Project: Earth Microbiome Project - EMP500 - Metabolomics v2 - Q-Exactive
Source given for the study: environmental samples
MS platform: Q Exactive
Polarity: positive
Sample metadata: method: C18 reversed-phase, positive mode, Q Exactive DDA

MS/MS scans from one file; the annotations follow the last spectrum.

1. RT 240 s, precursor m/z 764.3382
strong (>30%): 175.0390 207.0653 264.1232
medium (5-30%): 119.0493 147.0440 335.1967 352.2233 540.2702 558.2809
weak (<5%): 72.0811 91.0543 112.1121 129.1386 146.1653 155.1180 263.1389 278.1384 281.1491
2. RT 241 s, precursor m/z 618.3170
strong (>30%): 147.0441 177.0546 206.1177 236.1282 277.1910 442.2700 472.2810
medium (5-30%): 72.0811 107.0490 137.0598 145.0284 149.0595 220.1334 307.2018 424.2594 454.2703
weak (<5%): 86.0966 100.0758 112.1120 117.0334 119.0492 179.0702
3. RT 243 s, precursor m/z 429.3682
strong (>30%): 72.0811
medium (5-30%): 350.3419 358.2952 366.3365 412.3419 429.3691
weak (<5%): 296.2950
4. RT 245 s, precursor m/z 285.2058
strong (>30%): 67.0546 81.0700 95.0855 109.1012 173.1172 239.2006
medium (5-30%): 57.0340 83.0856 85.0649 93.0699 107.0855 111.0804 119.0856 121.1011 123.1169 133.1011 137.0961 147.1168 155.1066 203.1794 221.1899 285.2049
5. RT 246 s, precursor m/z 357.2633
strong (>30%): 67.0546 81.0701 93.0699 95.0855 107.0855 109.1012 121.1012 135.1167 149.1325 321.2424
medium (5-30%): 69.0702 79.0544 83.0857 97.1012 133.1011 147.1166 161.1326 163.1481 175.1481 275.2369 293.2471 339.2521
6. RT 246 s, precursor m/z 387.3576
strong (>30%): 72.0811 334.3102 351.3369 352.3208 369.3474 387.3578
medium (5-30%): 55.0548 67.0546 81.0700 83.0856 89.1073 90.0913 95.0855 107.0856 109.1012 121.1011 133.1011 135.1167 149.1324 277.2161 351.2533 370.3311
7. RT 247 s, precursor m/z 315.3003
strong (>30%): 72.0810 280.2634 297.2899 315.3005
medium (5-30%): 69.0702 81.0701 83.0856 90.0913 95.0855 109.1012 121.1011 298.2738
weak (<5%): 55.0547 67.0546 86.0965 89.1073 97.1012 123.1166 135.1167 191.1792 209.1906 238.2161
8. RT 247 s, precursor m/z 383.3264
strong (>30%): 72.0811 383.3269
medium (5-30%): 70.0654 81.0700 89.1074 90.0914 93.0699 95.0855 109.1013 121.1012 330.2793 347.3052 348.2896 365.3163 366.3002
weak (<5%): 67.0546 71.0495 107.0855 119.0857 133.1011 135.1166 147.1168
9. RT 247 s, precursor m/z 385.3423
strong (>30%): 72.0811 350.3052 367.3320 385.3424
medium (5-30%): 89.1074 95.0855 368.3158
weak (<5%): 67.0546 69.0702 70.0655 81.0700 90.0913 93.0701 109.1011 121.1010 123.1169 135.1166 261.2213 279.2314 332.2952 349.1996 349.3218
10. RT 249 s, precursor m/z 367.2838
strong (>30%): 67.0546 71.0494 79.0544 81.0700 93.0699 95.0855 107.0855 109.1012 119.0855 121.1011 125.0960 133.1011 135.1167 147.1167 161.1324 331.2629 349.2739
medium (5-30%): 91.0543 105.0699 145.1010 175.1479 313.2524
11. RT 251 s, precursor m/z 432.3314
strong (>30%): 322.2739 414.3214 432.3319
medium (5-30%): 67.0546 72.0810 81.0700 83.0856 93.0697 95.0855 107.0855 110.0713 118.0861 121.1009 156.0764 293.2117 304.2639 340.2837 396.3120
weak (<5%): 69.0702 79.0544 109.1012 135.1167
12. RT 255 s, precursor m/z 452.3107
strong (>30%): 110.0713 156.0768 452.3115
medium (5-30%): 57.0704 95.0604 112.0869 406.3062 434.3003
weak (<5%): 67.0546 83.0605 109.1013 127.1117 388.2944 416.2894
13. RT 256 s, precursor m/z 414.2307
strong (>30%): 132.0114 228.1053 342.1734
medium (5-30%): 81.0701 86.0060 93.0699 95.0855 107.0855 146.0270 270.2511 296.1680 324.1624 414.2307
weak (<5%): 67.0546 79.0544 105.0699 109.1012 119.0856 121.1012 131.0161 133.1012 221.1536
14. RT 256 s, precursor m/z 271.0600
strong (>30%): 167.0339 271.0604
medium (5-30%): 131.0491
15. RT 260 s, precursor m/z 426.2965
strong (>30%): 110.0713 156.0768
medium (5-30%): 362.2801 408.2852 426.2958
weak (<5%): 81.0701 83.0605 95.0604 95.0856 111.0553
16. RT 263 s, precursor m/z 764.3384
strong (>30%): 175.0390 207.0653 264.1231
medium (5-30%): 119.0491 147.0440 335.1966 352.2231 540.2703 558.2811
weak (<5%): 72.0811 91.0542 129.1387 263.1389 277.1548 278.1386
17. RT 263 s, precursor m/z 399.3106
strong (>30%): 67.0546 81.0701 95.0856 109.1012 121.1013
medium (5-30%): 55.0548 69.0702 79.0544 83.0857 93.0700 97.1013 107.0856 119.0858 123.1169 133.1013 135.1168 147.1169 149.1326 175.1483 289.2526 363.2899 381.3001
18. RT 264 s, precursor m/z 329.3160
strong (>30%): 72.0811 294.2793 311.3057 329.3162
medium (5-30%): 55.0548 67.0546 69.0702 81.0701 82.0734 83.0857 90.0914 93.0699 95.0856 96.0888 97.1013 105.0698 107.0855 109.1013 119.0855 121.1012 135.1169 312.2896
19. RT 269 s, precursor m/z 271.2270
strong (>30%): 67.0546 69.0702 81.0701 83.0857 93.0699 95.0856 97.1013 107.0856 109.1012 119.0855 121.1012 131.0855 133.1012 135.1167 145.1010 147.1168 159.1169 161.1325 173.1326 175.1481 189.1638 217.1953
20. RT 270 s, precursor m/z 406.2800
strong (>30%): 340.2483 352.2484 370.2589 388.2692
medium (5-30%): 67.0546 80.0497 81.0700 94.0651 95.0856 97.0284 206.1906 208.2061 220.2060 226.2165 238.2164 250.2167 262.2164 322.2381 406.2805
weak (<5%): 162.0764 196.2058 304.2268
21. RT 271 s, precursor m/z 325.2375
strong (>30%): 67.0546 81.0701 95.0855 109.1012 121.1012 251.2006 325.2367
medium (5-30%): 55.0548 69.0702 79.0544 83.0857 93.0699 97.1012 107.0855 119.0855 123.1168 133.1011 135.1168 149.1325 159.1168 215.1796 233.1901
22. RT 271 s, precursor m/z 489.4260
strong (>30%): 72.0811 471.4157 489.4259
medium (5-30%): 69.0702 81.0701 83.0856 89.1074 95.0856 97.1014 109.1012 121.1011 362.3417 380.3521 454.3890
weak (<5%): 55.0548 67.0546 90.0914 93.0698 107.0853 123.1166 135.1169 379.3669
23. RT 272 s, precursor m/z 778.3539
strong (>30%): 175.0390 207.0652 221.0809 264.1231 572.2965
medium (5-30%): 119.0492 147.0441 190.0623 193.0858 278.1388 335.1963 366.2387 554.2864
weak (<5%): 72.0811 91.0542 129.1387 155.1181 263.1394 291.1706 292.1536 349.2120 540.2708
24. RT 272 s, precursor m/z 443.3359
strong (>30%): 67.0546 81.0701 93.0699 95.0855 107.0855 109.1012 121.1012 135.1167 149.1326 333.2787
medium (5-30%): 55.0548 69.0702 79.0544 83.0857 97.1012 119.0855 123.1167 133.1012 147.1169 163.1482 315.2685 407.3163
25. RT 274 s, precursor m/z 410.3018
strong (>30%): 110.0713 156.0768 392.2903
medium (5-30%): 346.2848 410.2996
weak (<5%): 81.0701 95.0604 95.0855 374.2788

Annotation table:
1 (764.3382): Ion C40H50N3O12+, likely [M+H]+ of C40H49N3O12; structure open. Class: Cinnamic acids and derivatives. (p = 0.95).
Candidates for C40H49N3O12 [M+H]+, with the chance of each: COc1cc(C=CC(=O)NCCCCN(CCCNC(=O)C=Cc2cc(OC)c(O)c(OC)c2)C(=O)C=Cc2cc(OC)c(O)c(OC)c2)cc(OC)c1O (in silico), p=19%; other, p=81%
Peak formulas, by exact mass: 72.0811 = C4H10N+; 119.0493 = C8H7O+; 129.1386 = C7H17N2+; 147.0440 = C9H7O2+; 175.0390 = C10H7O3+; 207.0653 = C11H11O4+; 264.1232 = C14H18NO4+; 335.1967 = C18H27N2O4+; 352.2233 = C18H30N3O4+; 540.2702 = C29H38N3O7+; 558.2809 = C29H40N3O8+
2 (618.3170): Ion C35H44N3O7+, likely [M+H]+ of C35H43N3O7; structure open. Class: Cinnamic acids and derivatives.
Peak formulas, by exact mass: 72.0811 = C4H10N+; 107.0490 = C7H7O+; 137.0598 = C8H9O2+; 145.0284 = C9H5O2+; 147.0441 = C9H7O2+; 149.0595 = C9H9O2+; 177.0546 = C10H9O3+; 206.1177 = C12H16NO2+; 220.1334 = C13H18NO2+; 236.1282 = C13H18NO3+; 277.1910 = C16H25N2O2+; 307.2018 = C17H27N2O3+; 424.2594 = C25H34N3O3+; 442.2700 = C25H36N3O4+; 454.2703 = C26H36N3O4+; 472.2810 = C26H38N3O5+
3 (429.3682): Ion formula C24H49N2O4+; adduct and structure open. (p = 1.00).
Peak formulas, by exact mass: 72.0811 = C4H10N+; 350.3419 = C23H44NO+ (loss of CH5NO3); 358.2952 = C20H40NO4+ (loss of C4H9N); 366.3365 = C23H44NO2+ (loss of CH5NO2); 412.3419 = C24H46NO4+ (loss of NH3); 429.3691 = C24H49N2O4+ precursor
4 (285.2058): Ion formula C16H29O4+; adduct and structure open.
Peak formulas, by exact mass: 57.0340 = C3H5O+; 67.0546 = C5H7+; 81.0700 = C6H9+; 83.0856 = C6H11+; 85.0649 = C5H9O+; 93.0699 = C7H9+; 95.0855 = C7H11+; 107.0855 = C8H11+; 109.1012 = C8H13+; 111.0804 = C7H11O+; 119.0856 = C9H11+; 123.1169 = C9H15+; 133.1011 = C10H13+; 137.0961 = C9H13O+; 147.1168 = C11H15+; 155.1066 = C9H15O2+; 173.1172 = C9H17O3+; 203.1794 = C15H23+ (loss of CH6O4); 221.1899 = C15H25O+ (loss of CH2O2 + H2O); 239.2006 = C15H27O2+ (loss of CH2O2); 285.2049 = C16H29O4+ precursor
5 (357.2633): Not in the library, but it fragments like FA 18:1;O2 offset by +42.0106 = +C2H2O. 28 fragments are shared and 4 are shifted. Formula C20H36O5, [M+H]+. The formula is firmer than the structure.
Peak formulas, by exact mass: 67.0546 = C5H7+; 69.0702 = C5H9+; 79.0544 = C6H7+; 81.0701 = C6H9+; 83.0857 = C6H11+; 93.0699 = C7H9+; 95.0855 = C7H11+; 97.1012 = C7H13+; 107.0855 = C8H11+; 109.1012 = C8H13+; 147.1166 = C11H15+; 149.1325 = C11H17+; 321.2424 = C20H33O3+ (loss of 2 H2O)
6 (387.3576): Ion C22H47N2O3+, likely [M+H]+ of C22H46N2O3; structure open.
Peak formulas, by exact mass: 55.0548 = C4H7+; 67.0546 = C5H7+; 72.0811 = C4H10N+; 81.0700 = C6H9+; 83.0856 = C6H11+; 89.1073 = C4H13N2+; 90.0913 = C4H12NO+; 95.0855 = C7H11+; 107.0856 = C8H11+; 109.1012 = C8H13+; 133.1011 = C10H13+; 149.1324 = C11H17+; 334.3102 = C22H40NO+ (loss of 2 H2O + NH3); 351.3369 = C22H43N2O+ (loss of 2 H2O); 352.3208 = C22H42NO2+ (loss of H2O + NH3); 369.3474 = C22H45N2O2+ (loss of H2O); 370.3311 = C22H44NO3+ (loss of NH3); 387.3578 = C22H47N2O3+ precursor
7 (315.3003): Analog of 3-hydroxytetradecanoyl cadaverine (CCCCCCCCCCCC(O)CC(=O)NCCCCCN); mass difference -14.0157, -CH2. (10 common, 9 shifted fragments) Ion C18H39N2O2+, neutral C18H38N2O2. Most simply one CH2 fewer (demethylated form or lower homolog), position undetermined. The formula is firmer than the structure.
Peak formulas, by exact mass: 55.0547 = C4H7+; 67.0546 = C5H7+; 69.0702 = C5H9+; 72.0810 = C4H10N+; 81.0701 = C6H9+; 83.0856 = C6H11+; 86.0965 = C5H12N+; 89.1073 = C4H13N2+; 95.0855 = C7H11+; 97.1012 = C7H13+; 109.1012 = C8H13+; 238.2161 = C15H28NO+ (loss of C3H11NO); 280.2634 = C18H34NO+ (loss of H2O + NH3); 297.2899 = C18H37N2O+ (loss of H2O); 298.2738 = C18H36NO2+ (loss of NH3); 315.3005 = C18H39N2O2+ precursor
8 (383.3264): Ion C22H43N2O3+, likely [M+H]+ of C22H42N2O3; structure open. (p = 0.93).
Peak formulas, by exact mass: 67.0546 = C5H7+; 70.0654 = C4H8N+; 72.0811 = C4H10N+; 81.0700 = C6H9+; 89.1074 = C4H13N2+; 90.0914 = C4H12NO+; 93.0699 = C7H9+; 95.0855 = C7H11+; 107.0855 = C8H11+; 109.1013 = C8H13+; 330.2793 = C22H36NO+ (loss of 2 H2O + NH3); 347.3052 = C22H39N2O+ (loss of 2 H2O); 348.2896 = C22H38NO2+ (loss of H2O + NH3); 365.3163 = C22H41N2O2+ (loss of H2O); 366.3002 = C22H40NO3+ (loss of NH3); 383.3269 = C22H43N2O3+ precursor
9 (385.3423): Ion C22H45N2O3+, likely [M+H]+ of C22H44N2O3; structure open. (p = 0.94).
Peak formulas, by exact mass: 72.0811 = C4H10N+; 81.0700 = C6H9+; 89.1074 = C4H13N2+; 95.0855 = C7H11+; 109.1011 = C8H13+; 332.2952 = C22H38NO+ (loss of 2 H2O + NH3); 349.3218 = C22H41N2O+ (loss of 2 H2O); 350.3052 = C22H40NO2+ (loss of H2O + NH3); 367.3320 = C22H43N2O2+ (loss of H2O); 368.3158 = C22H42NO3+ (loss of NH3); 385.3424 = C22H45N2O3+ precursor
10 (367.2838): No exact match. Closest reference: FA 18:2;O ([M+H]+ 297.2424), shifted by +70.0419 (+C4H6O). 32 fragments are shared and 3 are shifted. So [M+H]+ of C22H38O4. The link is tentative.
Peak formulas, by exact mass: 67.0546 = C5H7+; 71.0494 = C4H7O+; 79.0544 = C6H7+; 81.0700 = C6H9+; 91.0543 = C7H7+; 93.0699 = C7H9+; 95.0855 = C7H11+; 105.0699 = C8H9+; 107.0855 = C8H11+; 109.1012 = C8H13+; 119.0855 = C9H11+; 125.0960 = C8H13O+; 133.1011 = C10H13+; 145.1010 = C11H13+; 147.1167 = C11H15+; 161.1324 = C12H17+; 313.2524 = C22H33O+ (loss of 3 H2O); 331.2629 = C22H35O2+ (loss of 2 H2O); 349.2739 = C22H37O3+ (loss of H2O)
11 (432.3314): Best ion formula, uncertain: C23H46NO6+. This ion alone may not settle the call.
Peak formulas, by exact mass: 67.0546 = C5H7+; 69.0702 = C5H9+; 72.0810 = C4H10N+; 79.0544 = C6H7+; 81.0700 = C6H9+; 83.0856 = C6H11+; 93.0697 = C7H9+; 95.0855 = C7H11+; 107.0855 = C8H11+; 109.1012 = C8H13+; 118.0861 = C5H12NO2+; 304.2639 = C20H34NO+; 322.2739 = C20H36NO2+; 340.2837 = C20H38NO3+ (loss of C3H8O3); 396.3120 = C23H42NO4+ (loss of 2 H2O); 414.3214 = C23H44NO5+ (loss of H2O); 432.3319 = C23H46NO6+ precursor
12 (452.3107): Level 3: related to FA 14:1 amide of histidine, with +C4H8O2 (+88.0524 Da). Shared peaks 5, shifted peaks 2. Formula C24H41N3O5, [M+H]+.
Peak formulas, by exact mass: 83.0605 = C4H7N2+; 95.0604 = C5H7N2+; 110.0713 = C5H8N3+; 156.0768 = C6H10N3O2+; 406.3062 = C23H40N3O3+ (loss of CH2O2); 434.3003 = C24H40N3O4+ (loss of H2O); 452.3115 = C24H42N3O5+ precursor
13 (414.2307): Ion C21H36NO5S+, likely [M+H]+ of C21H35NO5S; structure open. (p = 0.71).
Peak formulas, by exact mass: 67.0546 = C5H7+; 79.0544 = C6H7+; 81.0701 = C6H9+; 86.0060 = C3H4NS+; 93.0699 = C7H9+; 95.0855 = C7H11+; 107.0855 = C8H11+; 131.0161 = C5H7O2S+; 132.0114 = C4H6NO2S+; 146.0270 = C5H8NO2S+; 228.1053 = C11H18NO2S+; 296.1680 = C16H26NO2S+; 324.1624 = C17H26NO3S+ (loss of C4H10O2); 342.1734 = C17H28NO4S+ (loss of C4H8O); 414.2307 = C21H36NO5S+ precursor
14 (271.0600): Ion formula C15H11O5+; adduct and structure open.
Peak formulas, by exact mass: 131.0491 = C9H7O+; 167.0339 = C8H7O4+; 271.0604 = C15H11O5+ precursor
15 (426.2965): Ion C22H40N3O5+, likely [M+H]+ of C22H39N3O5; structure open.
Candidates for C22H39N3O5 [M+H]+, with the chance of each: O=C(CCCCCCCCC(O)CCCCCCO)NC(Cc1cnc[nH]1)C(=O)O (in silico), p=11%; O=C(CC(O)CCCCCCCCCCCCCO)NC(Cc1c[nH]cn1)C(=O)O (in silico), p=6%; other, p=83%
Peak formulas, by exact mass: 110.0713 = C5H8N3+; 156.0768 = C6H10N3O2+; 362.2801 = C21H36N3O2+ (loss of CH2O2 + H2O); 408.2852 = C22H38N3O4+ (loss of H2O); 426.2958 = C22H40N3O5+ precursor
16 (764.3384): Ion C40H50N3O12+, likely [M+H]+ of C40H49N3O12; structure open. Class: Cinnamic acids and derivatives.
Candidates for C40H49N3O12 [M+H]+, with the chance of each: COc1cc(C=CC(=O)NCCCCN(CCCNC(=O)C=Cc2cc(OC)c(O)c(OC)c2)C(=O)C=Cc2cc(OC)c(O)c(OC)c2)cc(OC)c1O (in silico), p=19%; other, p=81%
Peak formulas, by exact mass: 119.0491 = C8H7O+; 147.0440 = C9H7O2+; 175.0390 = C10H7O3+; 207.0653 = C11H11O4+; 264.1231 = C14H18NO4+; 335.1966 = C18H27N2O4+; 352.2231 = C18H30N3O4+; 540.2703 = C29H38N3O7+; 558.2811 = C29H40N3O8+
17 (399.3106): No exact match. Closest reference: MG 18:2 ([M+H]+ 355.2843), shifted by +44.0262 (+C2H4O). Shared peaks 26, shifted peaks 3. Likely C23H42O5, observed as [M+H]+. Treat the relationship as a lead only.
Peak formulas, by exact mass: 79.0544 = C6H7+; 81.0701 = C6H9+; 83.0857 = C6H11+; 93.0700 = C7H9+; 95.0856 = C7H11+; 97.1013 = C7H13+; 107.0856 = C8H11+; 109.1012 = C8H13+; 119.0858 = C9H11+; 123.1169 = C9H15+; 133.1013 = C10H13+; 147.1169 = C11H15+; 149.1326 = C11H17+; 175.1483 = C13H19+; 289.2526 = C20H33O+; 381.3001 = C23H41O4+ (loss of H2O)
18 (329.3160): Ion C19H41N2O2+, likely [M+H]+ of C19H40N2O2; structure open. Class: Fatty Acyls. (p = 0.85).
Peak formulas, by exact mass: 55.0548 = C4H7+; 67.0546 = C5H7+; 69.0702 = C5H9+; 72.0811 = C4H10N+; 81.0701 = C6H9+; 83.0857 = C6H11+; 90.0914 = C4H12NO+; 93.0699 = C7H9+; 95.0856 = C7H11+; 97.1013 = C7H13+; 105.0698 = C8H9+; 107.0855 = C8H11+; 109.1013 = C8H13+; 119.0855 = C9H11+; 294.2793 = C19H36NO+ (loss of H2O + NH3); 311.3057 = C19H39N2O+ (loss of H2O); 312.2896 = C19H38NO2+ (loss of NH3); 329.3162 = C19H41N2O2+ precursor
19 (271.2270): Ion formula C16H31O3+; adduct and structure open.
Peak formulas, by exact mass: 67.0546 = C5H7+; 69.0702 = C5H9+; 81.0701 = C6H9+; 83.0857 = C6H11+; 93.0699 = C7H9+; 95.0856 = C7H11+; 97.1013 = C7H13+; 107.0856 = C8H11+; 109.1012 = C8H13+; 119.0855 = C9H11+; 131.0855 = C10H11+; 133.1012 = C10H13+; 145.1010 = C11H13+; 147.1168 = C11H15+; 173.1326 = C13H17+ (loss of C3H14O3); 175.1481 = C13H19+ (loss of C3H12O3); 189.1638 = C14H21+ (loss of C2H10O3); 217.1953 = C16H25+ (loss of 3 H2O)
20 (406.2800): Ion C20H40NO7+, likely [M+H]+ of C20H39NO7; structure open.
Candidates for C20H39NO7 [M+H]+, with the chance of each: CCCCCCCCCC=CC(O)C(CO)NCC1(O)OCC(O)C(O)C1O (in silico), p=8%; CCCCCCCCCCCC(O)C(C=O)NCC(=O)C(O)C(O)C(O)CO (in silico), p=3%; other, p=89%
Peak formulas, by exact mass: 67.0546 = C5H7+; 80.0497 = C5H6N+; 81.0700 = C6H9+; 94.0651 = C6H8N+; 95.0856 = C7H11+; 97.0284 = C5H5O2+; 162.0764 = C6H12NO4+; 196.2058 = C13H26N+; 206.1906 = C14H24N+; 208.2061 = C14H26N+; 220.2060 = C15H26N+; 226.2165 = C14H28NO+; 238.2164 = C15H28NO+; 262.2164 = C17H28NO+; 304.2268 = C19H30NO2+; 322.2381 = C19H32NO3+ (loss of CH8O4); 340.2483 = C19H34NO4+ (loss of CH6O3); 352.2484 = C20H34NO4+ (loss of 3 H2O); 370.2589 = C20H36NO5+ (loss of 2 H2O); 388.2692 = C20H38NO6+ (loss of H2O); 406.2805 = C20H40NO7+ precursor
21 (325.2375): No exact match. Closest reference: FA 18:1;O2 ([M+H-H2O]+ 297.2424), shifted by +27.9949 (+CO). 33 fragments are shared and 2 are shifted. Ion formula C19H33O4+. The scaffold is a hypothesis.
Peak formulas, by exact mass: 55.0548 = C4H7+; 67.0546 = C5H7+; 69.0702 = C5H9+; 79.0544 = C6H7+; 81.0701 = C6H9+; 83.0857 = C6H11+; 93.0699 = C7H9+; 95.0855 = C7H11+; 97.1012 = C7H13+; 107.0855 = C8H11+; 109.1012 = C8H13+; 119.0855 = C9H11+; 123.1168 = C9H15+; 133.1011 = C10H13+; 149.1325 = C11H17+; 159.1168 = C12H15+; 325.2367 = C19H33O4+ precursor
22 (489.4260): Ion C27H57N2O5+, likely [M+H]+ of C27H56N2O5; structure open. Class: Fatty Acyls. (p = 0.99).
Candidates for C27H56N2O5 [M+H]+, with the chance of each: NCCCCNC(=O)CCCCCCCCCCCCCCCCCC(O)COCC(O)CO (in silico), p=11%; NCCCCNC(=O)CC(O)CCCCCCCCCCCCCCCCCOCC(O)CO (in silico), p=3%; other, p=86%
Peak formulas, by exact mass: 55.0548 = C4H7+; 69.0702 = C5H9+; 72.0811 = C4H10N+; 81.0701 = C6H9+; 83.0856 = C6H11+; 89.1074 = C4H13N2+; 90.0914 = C4H12NO+; 95.0856 = C7H11+; 97.1014 = C7H13+; 109.1012 = C8H13+; 362.3417 = C24H44NO+; 380.3521 = C24H46NO2+; 454.3890 = C27H52NO4+ (loss of H2O + NH3); 471.4157 = C27H55N2O4+ (loss of H2O); 489.4259 = C27H57N2O5+ precursor
23 (778.3539): No confident match or formula.
24 (443.3359): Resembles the [M+H]+ spectrum of MG 18:2 (m/z 355.2843); the precursor differs by +C4H8O2. 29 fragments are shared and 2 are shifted. Likely C25H46O6, observed as [M+H]+. The formula is firmer than the structure.
Peak formulas, by exact mass: 79.0544 = C6H7+; 81.0701 = C6H9+; 83.0857 = C6H11+; 93.0699 = C7H9+; 95.0855 = C7H11+; 97.1012 = C7H13+; 107.0855 = C8H11+; 109.1012 = C8H13+; 119.0855 = C9H11+; 123.1167 = C9H15+; 133.1012 = C10H13+; 147.1169 = C11H15+; 149.1326 = C11H17+; 163.1482 = C12H19+; 333.2787 = C22H37O2+
25 (410.3018): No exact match. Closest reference: C14:0 N-Acyl Histidine, CCCCCCCCCCCCCC(=O)NC(Cc1c[nH]cn1)C(=O)O ([M+H]+ 366.2751), shifted by +44.0262 (+C2H4O). 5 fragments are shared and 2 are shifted. Ion C22H40N3O4+, neutral C22H39N3O4. The formula is firmer than the structure.
Peak formulas, by exact mass: 81.0701 = C6H9+; 95.0604 = C5H7N2+; 95.0855 = C7H11+; 110.0713 = C5H8N3+; 156.0768 = C6H10N3O2+; 392.2903 = C22H38N3O3+ (loss of H2O); 410.2996 = C22H40N3O4+ precursor
